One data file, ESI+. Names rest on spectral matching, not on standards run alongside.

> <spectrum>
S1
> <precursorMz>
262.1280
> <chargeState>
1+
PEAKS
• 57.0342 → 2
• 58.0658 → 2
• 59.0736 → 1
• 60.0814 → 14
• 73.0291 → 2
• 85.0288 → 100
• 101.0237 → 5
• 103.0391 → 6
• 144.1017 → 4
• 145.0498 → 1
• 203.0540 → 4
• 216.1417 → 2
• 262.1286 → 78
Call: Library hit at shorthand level: CAR 4:1;O2 | C11H19NO6 | [M+H]+. Observed at 31 s.
Fragment ions: 262.1286 = precursor | 144.1017 = C7H14NO2+ | 103.0391 = C4H7O3+ | 101.0237 = C4H5O3+ | 85.0288 = C4H5O2+ | 73.0291 = C3H5O2+ | 60.0814 = C3H10N+ | 57.0342 = C3H5O+

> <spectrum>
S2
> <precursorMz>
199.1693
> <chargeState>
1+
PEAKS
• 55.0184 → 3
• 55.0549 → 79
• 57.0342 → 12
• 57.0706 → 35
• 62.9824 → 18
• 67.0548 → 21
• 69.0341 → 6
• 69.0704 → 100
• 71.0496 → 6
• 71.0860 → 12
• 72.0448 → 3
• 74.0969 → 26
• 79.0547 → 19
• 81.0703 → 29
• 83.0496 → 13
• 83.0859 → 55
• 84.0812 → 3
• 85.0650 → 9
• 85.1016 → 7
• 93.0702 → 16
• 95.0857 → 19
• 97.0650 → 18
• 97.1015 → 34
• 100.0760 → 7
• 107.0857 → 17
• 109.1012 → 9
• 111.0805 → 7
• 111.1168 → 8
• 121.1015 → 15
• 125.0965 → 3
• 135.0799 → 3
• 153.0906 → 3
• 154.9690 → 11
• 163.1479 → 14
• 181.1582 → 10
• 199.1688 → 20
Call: C12H23O2+; most likely C12H22O2 as [M+H]+. No structure assigned. (p = 0.94). Observed at 31 s.
Fragment ions: 199.1688 = precursor | 181.1582 = C12H21O+ | 163.1479 = C12H19+ | 121.1015 = C9H13+ | 111.1168 = C8H15+ | 111.0805 = C7H11O+ | 109.1012 = C8H13+ | 107.0857 = C8H11+ | 97.1015 = C7H13+ | 97.0650 = C6H9O+ | 95.0857 = C7H11+ | 93.0702 = C7H9+ | 85.1016 = C6H13+ | 85.0650 = C5H9O+ | 83.0859 = C6H11+ | 83.0496 = C5H7O+ | 81.0703 = C6H9+ | 79.0547 = C6H7+ | 71.0860 = C5H11+ | 71.0496 = C4H7O+ | 69.0704 = C5H9+ | 69.0341 = C4H5O+ | 67.0548 = C5H7+ | 57.0706 = C4H9+ | 57.0342 = C3H5O+ | 55.0549 = C4H7+

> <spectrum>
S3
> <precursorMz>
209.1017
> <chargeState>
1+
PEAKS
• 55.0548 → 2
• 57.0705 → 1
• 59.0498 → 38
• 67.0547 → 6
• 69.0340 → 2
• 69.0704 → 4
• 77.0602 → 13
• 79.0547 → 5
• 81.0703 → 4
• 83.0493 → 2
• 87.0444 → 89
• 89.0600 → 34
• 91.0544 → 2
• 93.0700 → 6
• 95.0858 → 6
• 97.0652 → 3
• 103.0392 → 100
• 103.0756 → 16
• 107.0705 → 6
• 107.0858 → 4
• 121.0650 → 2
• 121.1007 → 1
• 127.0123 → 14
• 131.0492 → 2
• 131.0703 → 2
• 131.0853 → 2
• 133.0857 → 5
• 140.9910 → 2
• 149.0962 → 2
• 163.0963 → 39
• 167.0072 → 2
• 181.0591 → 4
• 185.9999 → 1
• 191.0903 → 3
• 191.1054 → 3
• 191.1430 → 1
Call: Ion formula C8H17O6+; adduct and structure open. (p = 0.98). Observed at 32 s.
Fragment ions: 163.0963 = C7H15O4+ | 107.0705 = C4H11O3+ | 103.0756 = C5H11O2+ | 103.0392 = C4H7O3+ | 95.0858 = C7H11+ | 93.0700 = C7H9+ | 89.0600 = C4H9O2+ | 87.0444 = C4H7O2+ | 81.0703 = C6H9+ | 79.0547 = C6H7+ | 77.0602 = C3H9O2+ | 67.0547 = C5H7+ | 59.0498 = C3H7O+

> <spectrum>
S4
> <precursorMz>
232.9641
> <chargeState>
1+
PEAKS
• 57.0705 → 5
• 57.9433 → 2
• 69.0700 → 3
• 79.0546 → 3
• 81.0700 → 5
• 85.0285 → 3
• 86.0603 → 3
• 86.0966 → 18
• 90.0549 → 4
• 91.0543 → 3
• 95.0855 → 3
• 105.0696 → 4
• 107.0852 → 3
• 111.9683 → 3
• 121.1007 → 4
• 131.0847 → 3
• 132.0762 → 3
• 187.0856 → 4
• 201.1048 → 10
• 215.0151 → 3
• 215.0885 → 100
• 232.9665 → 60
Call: Unassigned. Observed at 37 s.

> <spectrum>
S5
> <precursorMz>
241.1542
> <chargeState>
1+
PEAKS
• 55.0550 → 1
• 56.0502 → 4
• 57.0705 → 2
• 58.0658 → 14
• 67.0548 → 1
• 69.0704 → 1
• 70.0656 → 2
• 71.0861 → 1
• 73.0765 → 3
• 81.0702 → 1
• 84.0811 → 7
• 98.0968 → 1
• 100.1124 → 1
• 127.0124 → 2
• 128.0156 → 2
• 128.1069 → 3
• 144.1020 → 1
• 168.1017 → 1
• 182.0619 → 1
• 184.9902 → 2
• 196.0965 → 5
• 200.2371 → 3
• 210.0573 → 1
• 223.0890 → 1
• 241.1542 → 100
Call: Ion formula C12H21N2O3+; adduct and structure open. (p = 0.96). Observed at 39 s.
Fragment ions: 241.1542 = precursor | 196.0965 = C10H14NO3+ | 168.1017 = C9H14NO2+ | 144.1020 = C7H14NO2+ | 128.1069 = C7H14NO+ | 100.1124 = C6H14N+ | 98.0968 = C6H12N+ | 84.0811 = C5H10N+ | 81.0702 = C6H9+ | 73.0765 = C3H9N2+ | 71.0861 = C5H11+ | 70.0656 = C4H8N+ | 69.0704 = C5H9+ | 67.0548 = C5H7+ | 58.0658 = C3H8N+ | 57.0705 = C4H9+ | 56.0502 = C3H6N+ | 55.0550 = C4H7+

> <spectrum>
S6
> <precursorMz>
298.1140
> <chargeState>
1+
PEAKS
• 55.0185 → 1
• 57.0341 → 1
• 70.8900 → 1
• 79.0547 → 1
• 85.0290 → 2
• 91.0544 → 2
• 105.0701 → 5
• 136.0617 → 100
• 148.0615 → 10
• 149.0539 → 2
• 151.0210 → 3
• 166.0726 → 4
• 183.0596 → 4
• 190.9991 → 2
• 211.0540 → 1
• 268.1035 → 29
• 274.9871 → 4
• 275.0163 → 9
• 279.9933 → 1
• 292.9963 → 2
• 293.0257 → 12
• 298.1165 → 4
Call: Ion formula C11H16N5O5+; adduct and structure open. (p = 1.00). Observed at 40 s.
Fragment ions: 298.1165 = precursor | 268.1035 = C10H14N5O4+ | 136.0617 = C5H6N5+ | 105.0701 = C8H9+

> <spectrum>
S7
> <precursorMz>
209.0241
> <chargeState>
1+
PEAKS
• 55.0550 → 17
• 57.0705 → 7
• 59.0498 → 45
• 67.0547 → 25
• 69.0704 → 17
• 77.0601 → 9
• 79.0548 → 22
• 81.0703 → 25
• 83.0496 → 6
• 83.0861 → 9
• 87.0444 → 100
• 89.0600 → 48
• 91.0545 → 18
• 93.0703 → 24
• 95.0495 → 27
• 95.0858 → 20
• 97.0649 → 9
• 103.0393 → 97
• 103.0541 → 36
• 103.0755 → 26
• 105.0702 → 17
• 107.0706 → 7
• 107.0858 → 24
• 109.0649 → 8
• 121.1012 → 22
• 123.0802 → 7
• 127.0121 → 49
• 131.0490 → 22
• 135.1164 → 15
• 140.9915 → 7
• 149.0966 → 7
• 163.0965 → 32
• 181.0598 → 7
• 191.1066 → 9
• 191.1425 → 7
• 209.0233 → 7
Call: C8H10NaO3S+; most likely C8H10O3S as [M+Na]+. No structure assigned. Class: Benzene and substituted derivatives. This ion alone may not settle the call. (p = 0.92). Observed at 51 s.
Fragment ions: 209.0233 = precursor | 109.0649 = C7H9O+ | 105.0702 = C8H9+ | 103.0541 = C8H7+ | 103.0393 = C4H7O3+ | 97.0649 = C6H9O+ | 95.0495 = C6H7O+ | 93.0703 = C7H9+ | 91.0545 = C7H7+ | 89.0600 = C4H9O2+ | 87.0444 = C4H7O2+ | 83.0496 = C5H7O+ | 81.0703 = C6H9+ | 79.0548 = C6H7+ | 69.0704 = C5H9+ | 67.0547 = C5H7+ | 59.0498 = C3H7O+ | 57.0705 = C4H9+ | 55.0550 = C4H7+

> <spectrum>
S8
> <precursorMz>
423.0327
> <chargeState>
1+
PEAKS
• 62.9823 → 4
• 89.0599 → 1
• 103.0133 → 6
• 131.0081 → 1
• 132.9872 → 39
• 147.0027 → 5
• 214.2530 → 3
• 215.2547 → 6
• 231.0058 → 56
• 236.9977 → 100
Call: No annotation. Observed at 52 s.

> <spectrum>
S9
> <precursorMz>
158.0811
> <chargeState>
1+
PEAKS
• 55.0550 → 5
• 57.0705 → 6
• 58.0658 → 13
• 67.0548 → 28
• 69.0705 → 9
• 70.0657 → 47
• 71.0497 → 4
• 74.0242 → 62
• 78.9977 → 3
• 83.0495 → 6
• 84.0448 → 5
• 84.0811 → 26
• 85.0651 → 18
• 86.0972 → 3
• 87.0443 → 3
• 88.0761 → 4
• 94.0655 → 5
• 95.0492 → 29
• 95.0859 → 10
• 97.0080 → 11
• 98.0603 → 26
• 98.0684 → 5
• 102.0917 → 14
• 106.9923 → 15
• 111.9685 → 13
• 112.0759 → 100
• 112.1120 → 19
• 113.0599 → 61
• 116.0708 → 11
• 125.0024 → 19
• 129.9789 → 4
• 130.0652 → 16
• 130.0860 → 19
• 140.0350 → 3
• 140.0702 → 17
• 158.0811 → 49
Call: Ion formula C7H12NO3+; adduct and structure open. (p = 0.98). Observed at 53 s.
Fragment ions: 158.0811 = precursor | 140.0702 = C7H10NO2+ | 130.0860 = C6H12NO2+ | 116.0708 = C5H10NO2+ | 113.0599 = C6H9O2+ | 112.0759 = C6H10NO+ | 102.0917 = C5H12NO+ | 98.0603 = C5H8NO+ | 95.0492 = C6H7O+ | 94.0655 = C6H8N+ | 88.0761 = C4H10NO+ | 85.0651 = C5H9O+ | 84.0811 = C5H10N+ | 84.0448 = C4H6NO+ | 83.0495 = C5H7O+ | 74.0242 = C2H4NO2+ | 70.0657 = C4H8N+ | 69.0705 = C5H9+ | 67.0548 = C5H7+ | 58.0658 = C3H8N+ | 57.0705 = C4H9+ | 55.0550 = C4H7+

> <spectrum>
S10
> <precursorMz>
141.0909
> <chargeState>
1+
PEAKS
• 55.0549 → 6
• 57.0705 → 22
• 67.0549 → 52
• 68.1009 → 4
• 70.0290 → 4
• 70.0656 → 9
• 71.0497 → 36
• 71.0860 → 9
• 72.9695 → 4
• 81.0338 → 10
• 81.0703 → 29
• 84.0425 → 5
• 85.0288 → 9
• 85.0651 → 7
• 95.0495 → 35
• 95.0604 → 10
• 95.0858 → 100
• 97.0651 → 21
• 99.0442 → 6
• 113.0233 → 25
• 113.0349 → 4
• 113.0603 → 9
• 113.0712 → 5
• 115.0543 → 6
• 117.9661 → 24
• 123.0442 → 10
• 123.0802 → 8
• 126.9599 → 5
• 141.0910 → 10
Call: C8H13O2+; most likely C8H12O2 as [M+H]+. No structure assigned. (p = 0.82). Observed at 78 s.
Fragment ions: 141.0910 = precursor | 123.0802 = C8H11O+ | 113.0603 = C6H9O2+ | 99.0442 = C5H7O2+ | 97.0651 = C6H9O+ | 95.0858 = C7H11+ | 95.0495 = C6H7O+ | 85.0651 = C5H9O+ | 85.0288 = C4H5O2+ | 81.0703 = C6H9+ | 81.0338 = C5H5O+ | 71.0860 = C5H11+ | 71.0497 = C4H7O+ | 67.0549 = C5H7+ | 57.0705 = C4H9+ | 55.0549 = C4H7+

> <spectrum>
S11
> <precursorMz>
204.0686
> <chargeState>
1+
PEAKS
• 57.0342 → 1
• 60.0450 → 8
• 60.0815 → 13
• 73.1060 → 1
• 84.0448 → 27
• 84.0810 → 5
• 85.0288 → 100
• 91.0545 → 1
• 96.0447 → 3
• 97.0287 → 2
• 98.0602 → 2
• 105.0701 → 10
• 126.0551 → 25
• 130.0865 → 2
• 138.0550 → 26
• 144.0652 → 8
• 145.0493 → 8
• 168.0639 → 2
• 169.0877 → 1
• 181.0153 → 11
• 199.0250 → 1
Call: Ion formula probably C8H14NO3S+. This ion alone may not settle the call. (p = 0.85). Observed at 101 s.
Fragment ions: 105.0701 = C8H9+ | 85.0288 = C4H5O2+

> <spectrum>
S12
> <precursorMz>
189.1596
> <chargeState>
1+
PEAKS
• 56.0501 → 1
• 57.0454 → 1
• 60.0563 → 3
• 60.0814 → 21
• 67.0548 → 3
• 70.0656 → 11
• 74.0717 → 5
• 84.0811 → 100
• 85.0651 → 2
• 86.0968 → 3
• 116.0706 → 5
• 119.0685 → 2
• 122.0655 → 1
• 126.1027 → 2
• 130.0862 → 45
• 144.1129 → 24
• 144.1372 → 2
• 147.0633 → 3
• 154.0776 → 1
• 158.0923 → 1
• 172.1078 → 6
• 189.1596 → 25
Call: Level 3: C9H20N2O2 | [M+H]+ | Nepsilon,nepsilon,nepsilon-trimethyllysine or isomer | C[N+](C)(C)CCCCC(N)C(=O)[O-]. Observed at 141 s.
Fragment ions: 189.1596 = precursor | 130.0862 = C6H12NO2+ | 86.0968 = C5H12N+ | 85.0651 = C5H9O+ | 84.0811 = C5H10N+ | 67.0548 = C5H7+ | 60.0814 = C3H10N+ | 56.0501 = C3H6N+

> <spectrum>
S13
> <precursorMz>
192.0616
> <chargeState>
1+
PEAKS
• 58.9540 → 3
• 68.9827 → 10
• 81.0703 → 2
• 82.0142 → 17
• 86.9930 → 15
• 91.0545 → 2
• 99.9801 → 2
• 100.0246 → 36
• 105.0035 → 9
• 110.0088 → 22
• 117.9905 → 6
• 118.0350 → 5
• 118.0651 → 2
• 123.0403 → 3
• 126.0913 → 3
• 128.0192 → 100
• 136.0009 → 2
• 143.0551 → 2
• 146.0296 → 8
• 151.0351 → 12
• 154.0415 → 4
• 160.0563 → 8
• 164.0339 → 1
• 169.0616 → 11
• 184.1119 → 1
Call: No annotation. Observed at 145 s.

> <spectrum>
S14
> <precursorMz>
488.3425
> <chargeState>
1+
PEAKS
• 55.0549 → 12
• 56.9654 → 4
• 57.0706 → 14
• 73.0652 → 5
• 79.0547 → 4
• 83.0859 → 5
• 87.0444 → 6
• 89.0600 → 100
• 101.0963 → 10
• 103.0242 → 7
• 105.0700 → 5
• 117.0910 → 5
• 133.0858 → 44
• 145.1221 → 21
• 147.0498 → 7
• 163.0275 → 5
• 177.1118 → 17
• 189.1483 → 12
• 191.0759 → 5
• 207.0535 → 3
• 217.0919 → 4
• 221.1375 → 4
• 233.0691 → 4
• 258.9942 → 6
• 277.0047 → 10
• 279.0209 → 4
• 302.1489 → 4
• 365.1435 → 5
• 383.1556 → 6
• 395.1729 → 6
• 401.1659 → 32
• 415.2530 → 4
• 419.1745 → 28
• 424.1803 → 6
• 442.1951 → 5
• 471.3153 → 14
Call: C22H50NO10+; most likely C22H46O10 as [M+NH4]+. No structure assigned. (p = 0.98). Observed at 146 s.
Candidates for C22H46O10 [M+NH4]+, with the chance of each: 49% CCCCOCCOCCOCCOCCOCCOCCOCCOCCOCCO | 51% none of these
Fragment ions: 471.3153 = C22H47O10+ | 189.1483 = C10H21O3+ | 145.1221 = C8H17O2+ | 117.0910 = C6H13O2+ | 105.0700 = C8H9+ | 101.0963 = C6H13O+ | 89.0600 = C4H9O2+ | 87.0444 = C4H7O2+ | 83.0859 = C6H11+ | 79.0547 = C6H7+ | 73.0652 = C4H9O+ | 57.0706 = C4H9+ | 55.0549 = C4H7+

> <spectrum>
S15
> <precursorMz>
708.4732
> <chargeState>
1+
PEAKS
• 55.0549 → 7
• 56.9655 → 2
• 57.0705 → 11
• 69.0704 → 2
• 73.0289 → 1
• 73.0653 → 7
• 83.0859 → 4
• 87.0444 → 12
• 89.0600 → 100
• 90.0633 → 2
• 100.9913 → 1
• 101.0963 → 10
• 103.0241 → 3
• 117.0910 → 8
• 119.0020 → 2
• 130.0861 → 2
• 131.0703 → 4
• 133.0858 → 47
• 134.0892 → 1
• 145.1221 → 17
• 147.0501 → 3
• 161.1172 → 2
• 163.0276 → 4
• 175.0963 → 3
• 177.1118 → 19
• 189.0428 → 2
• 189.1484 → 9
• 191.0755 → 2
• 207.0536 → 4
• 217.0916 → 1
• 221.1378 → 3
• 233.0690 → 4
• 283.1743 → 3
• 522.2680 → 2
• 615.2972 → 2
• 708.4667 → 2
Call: C32H70NO15+; most likely C32H66O15 as [M+NH4]+. No structure assigned. (p = 0.98). Observed at 148 s.
Candidates for C32H66O15 [M+NH4]+, with the chance of each: 44% CCCCOCCOCCOCCOCCOCCOCCOCCOCCOCCOCCOCCOCCOCCOCCO | 3% CCCCC(O)COCCOCCOCCOCCOCCOCCOCCOCCOCCOCCOCCOCCOCCO (in silico) | 53% none of these
Fragment ions: 708.4667 = precursor | 189.1484 = C10H21O3+ | 145.1221 = C8H17O2+ | 117.0910 = C6H13O2+ | 101.0963 = C6H13O+ | 89.0600 = C4H9O2+ | 87.0444 = C4H7O2+ | 83.0859 = C6H11+ | 73.0653 = C4H9O+ | 57.0705 = C4H9+ | 55.0549 = C4H7+

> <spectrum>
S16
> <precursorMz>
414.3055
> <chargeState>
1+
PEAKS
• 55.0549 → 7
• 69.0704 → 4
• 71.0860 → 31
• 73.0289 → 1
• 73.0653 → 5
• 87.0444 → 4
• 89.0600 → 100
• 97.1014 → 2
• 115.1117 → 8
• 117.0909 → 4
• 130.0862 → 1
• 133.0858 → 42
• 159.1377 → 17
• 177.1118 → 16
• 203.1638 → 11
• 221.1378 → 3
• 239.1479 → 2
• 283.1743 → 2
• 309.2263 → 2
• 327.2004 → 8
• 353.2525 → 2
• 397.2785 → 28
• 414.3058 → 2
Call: C19H44NO8+; most likely C19H40O8 as [M+NH4]+. No structure assigned. (p = 0.95). Observed at 149 s.
Candidates for C19H40O8 [M+NH4]+, with the chance of each: 9% CCCCOCC(C)OCCOCCOCCOCCOCCOCCO (in silico) | 7% CCCCOCCCOCCOCCOCCOCCOCCOCCO (in silico) | 84% none of these
Fragment ions: 414.3058 = precursor | 397.2785 = C19H41O8+ | 327.2004 = C14H31O8+ | 203.1638 = C11H23O3+ | 159.1377 = C9H19O2+ | 117.0909 = C6H13O2+ | 115.1117 = C7H15O+ | 89.0600 = C4H9O2+ | 73.0653 = C4H9O+ | 71.0860 = C5H11+ | 69.0704 = C5H9+ | 55.0549 = C4H7+

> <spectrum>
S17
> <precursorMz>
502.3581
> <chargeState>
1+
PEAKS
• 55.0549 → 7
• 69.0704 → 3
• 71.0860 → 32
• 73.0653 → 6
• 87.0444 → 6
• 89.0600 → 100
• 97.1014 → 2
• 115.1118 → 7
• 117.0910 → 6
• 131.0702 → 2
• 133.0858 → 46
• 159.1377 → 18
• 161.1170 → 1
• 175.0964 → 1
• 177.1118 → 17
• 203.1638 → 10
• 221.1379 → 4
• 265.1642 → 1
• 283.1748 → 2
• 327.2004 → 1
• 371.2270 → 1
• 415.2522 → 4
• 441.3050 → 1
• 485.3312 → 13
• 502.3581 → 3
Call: C23H52NO10+; most likely C23H48O10 as [M+NH4]+. No structure assigned. (p = 0.99). Observed at 150 s.
Candidates for C23H48O10 [M+NH4]+, with the chance of each: 34% CCCCCOCCOCCOCCOCCOCCOCCOCCOCCOCCO | 15% CC(C)CCOCCOCCOCCOCCOCCOCCOCCOCCOCCO | 11% CCC(C)COCCOCCOCCOCCOCCOCCOCCOCCOCCO | 40% none of these
Fragment ions: 502.3581 = precursor | 485.3312 = C23H49O10+ | 203.1638 = C11H23O3+ | 159.1377 = C9H19O2+ | 117.0910 = C6H13O2+ | 115.1118 = C7H15O+ | 89.0600 = C4H9O2+ | 87.0444 = C4H7O2+ | 73.0653 = C4H9O+ | 71.0860 = C5H11+ | 55.0549 = C4H7+

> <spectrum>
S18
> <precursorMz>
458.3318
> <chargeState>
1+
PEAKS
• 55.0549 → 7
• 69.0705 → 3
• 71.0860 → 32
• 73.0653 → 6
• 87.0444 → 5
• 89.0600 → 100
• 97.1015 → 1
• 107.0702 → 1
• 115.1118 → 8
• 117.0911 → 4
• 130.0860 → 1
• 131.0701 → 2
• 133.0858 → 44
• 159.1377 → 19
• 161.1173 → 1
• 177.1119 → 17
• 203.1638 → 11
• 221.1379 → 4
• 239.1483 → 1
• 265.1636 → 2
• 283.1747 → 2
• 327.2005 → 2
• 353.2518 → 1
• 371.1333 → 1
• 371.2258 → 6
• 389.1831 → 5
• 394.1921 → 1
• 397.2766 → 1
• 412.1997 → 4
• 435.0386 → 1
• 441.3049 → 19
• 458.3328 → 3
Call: C21H48NO9+; most likely C21H44O9 as [M+NH4]+. No structure assigned. (p = 0.96). Observed at 150 s.
Candidates for C21H44O9 [M+NH4]+, with the chance of each: 10% CCCCOCC(C)OCCOCCOCCOCCOCCOCCOCCO (in silico) | 10% CCCCCOCCOCCOCCOCCOCCOCCOCCOCCO | 6% CCC(C)COCCOCCOCCOCCOCCOCCOCCOCCO | 5% CC(C)CCOCCOCCOCCOCCOCCOCCOCCOCCO | 69% none of these
Fragment ions: 458.3328 = precursor | 441.3049 = C21H45O9+ | 221.1379 = C10H21O5+ | 203.1638 = C11H23O3+ | 159.1377 = C9H19O2+ | 117.0911 = C6H13O2+ | 115.1118 = C7H15O+ | 89.0600 = C4H9O2+ | 87.0444 = C4H7O2+ | 73.0653 = C4H9O+ | 71.0860 = C5H11+ | 55.0549 = C4H7+

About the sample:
Organism or sample type: Mus musculus
Acquired on: q-exactive plus
Material: left ventricle, outer wall
Treatment: uninfected control
Health: healthy control
Dataset: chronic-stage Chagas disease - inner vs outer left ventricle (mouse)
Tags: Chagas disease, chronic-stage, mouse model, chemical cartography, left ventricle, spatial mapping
